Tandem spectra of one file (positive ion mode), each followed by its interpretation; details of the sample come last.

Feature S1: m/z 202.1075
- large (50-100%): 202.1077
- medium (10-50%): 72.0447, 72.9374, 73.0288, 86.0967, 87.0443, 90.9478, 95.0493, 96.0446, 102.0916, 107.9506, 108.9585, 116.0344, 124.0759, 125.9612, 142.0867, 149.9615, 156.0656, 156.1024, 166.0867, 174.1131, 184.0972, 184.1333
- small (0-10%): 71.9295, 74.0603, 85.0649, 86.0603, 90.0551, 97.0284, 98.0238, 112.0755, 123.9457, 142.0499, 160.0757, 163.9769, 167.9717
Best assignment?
Ion formula C9H16NO4+; adduct and structure open. Retention time: 6.4 min.
Peaks:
m/z 202.1077 precursor
m/z 184.0972 C9H14NO3+ (loss of H2O)
m/z 174.1131 C8H16NO3+ (loss of CO)
m/z 166.0867 C9H12NO2+ (loss of 2 H2O)
m/z 156.1024 C8H14NO2+ (loss of CH2O2)
m/z 156.0656 C7H10NO3+ (loss of C2H6O)
m/z 142.0867 C7H12NO2+ (loss of C2H4O2)
m/z 142.0499 C6H8NO3+ (loss of C3H8O)
m/z 124.0759 C7H10NO+ (loss of C2H6O3)
m/z 116.0344 C4H6NO3+ (loss of C5H10O)
m/z 112.0755 C6H10NO+ (loss of C3H6O3)
m/z 102.0916 C5H12NO+
m/z 98.0238 C4H4NO2+
m/z 97.0284 C5H5O2+
m/z 96.0446 C5H6NO+
m/z 95.0493 C6H7O+
m/z 90.0551 C3H8NO2+
m/z 87.0443 C4H7O2+
m/z 86.0967 C5H12N+
m/z 86.0603 C4H8NO+
m/z 85.0649 C5H9O+
m/z 74.0603 C3H8NO+
m/z 73.0288 C3H5O2+
m/z 72.0447 C3H6NO+

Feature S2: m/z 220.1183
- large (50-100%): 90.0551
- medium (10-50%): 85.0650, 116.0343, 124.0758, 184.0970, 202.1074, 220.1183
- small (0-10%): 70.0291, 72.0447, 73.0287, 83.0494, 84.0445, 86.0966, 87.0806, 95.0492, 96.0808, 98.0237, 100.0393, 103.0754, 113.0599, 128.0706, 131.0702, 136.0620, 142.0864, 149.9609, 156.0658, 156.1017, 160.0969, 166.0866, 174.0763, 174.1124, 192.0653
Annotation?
[M+H]+, C9H17NO5, CC(C)(CO)C(O)C(=O)NCCC(=O)O, pantothenic acid [level 2]. Retention time: 6.4 min.
Peaks:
m/z 220.1183 precursor
m/z 202.1074 C9H16NO4+ (loss of H2O)
m/z 184.0970 C9H14NO3+ (loss of 2 H2O)
m/z 174.1124 C8H16NO3+ (loss of CH2O2)
m/z 166.0866 C9H12NO2+ (loss of 3 H2O)
m/z 160.0969 C7H14NO3+ from *CNC(=O)C(O)C(C)(C)CO
m/z 156.1017 C8H14NO2+ (loss of CH2O2 + H2O)
m/z 142.0864 C7H12NO2+ (loss of C2H6O3)
m/z 131.0702 C6H11O3+ from *C(=O)C(O)C(C)(C)CO
m/z 124.0758 C7H10NO+ (loss of C2H8O4)
m/z 116.0343 C4H6NO3+ from *C(=O)NCCC(=O)O
m/z 113.0599 C6H9O2+
m/z 103.0754 C5H11O2+ from *C(O)C(C)(C)CO
m/z 100.0393 C4H6NO2+
m/z 98.0237 C4H4NO2+
m/z 95.0492 C6H7O+
m/z 90.0551 C3H8NO2+
m/z 87.0806 C5H11O+
m/z 86.0966 C5H12N+
m/z 85.0650 C5H9O+
m/z 83.0494 C5H7O+
m/z 73.0287 C3H5O2+
m/z 72.0447 C3H6NO+
m/z 70.0291 C3H4NO+

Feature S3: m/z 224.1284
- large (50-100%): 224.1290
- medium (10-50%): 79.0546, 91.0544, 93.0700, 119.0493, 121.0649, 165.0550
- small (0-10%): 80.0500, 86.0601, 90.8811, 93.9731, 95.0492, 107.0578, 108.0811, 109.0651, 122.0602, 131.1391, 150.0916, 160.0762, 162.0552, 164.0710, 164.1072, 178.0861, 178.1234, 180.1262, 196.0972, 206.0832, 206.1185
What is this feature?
Ion formula C12H18NO3+; adduct and structure open. Retention time: 6.5 min.
Peaks:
m/z 224.1290 precursor
m/z 206.1185 C12H16NO2+ (loss of H2O)
m/z 196.0972 C10H14NO3+ (loss of C2H4)
m/z 178.0861 C10H12NO2+ (loss of C2H6O)
m/z 165.0550 C9H9O3+ (loss of C3H9N)
m/z 164.1072 C10H14NO+ (loss of C2H4O2)
m/z 162.0552 C9H8NO2+ (loss of C3H10O)
m/z 121.0649 C8H9O+
m/z 119.0493 C8H7O+
m/z 95.0492 C6H7O+
m/z 93.0700 C7H9+
m/z 91.0544 C7H7+
m/z 86.0601 C4H8NO+
m/z 79.0546 C6H7+

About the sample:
Source given for the study: Solanum lycopersicum
Instrument: Q Exactive
Study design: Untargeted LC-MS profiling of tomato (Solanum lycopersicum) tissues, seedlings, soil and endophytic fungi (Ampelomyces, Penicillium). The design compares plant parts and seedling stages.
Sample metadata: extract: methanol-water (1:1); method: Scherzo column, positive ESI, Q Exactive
Title: Tomato Endophyte Positive Mode
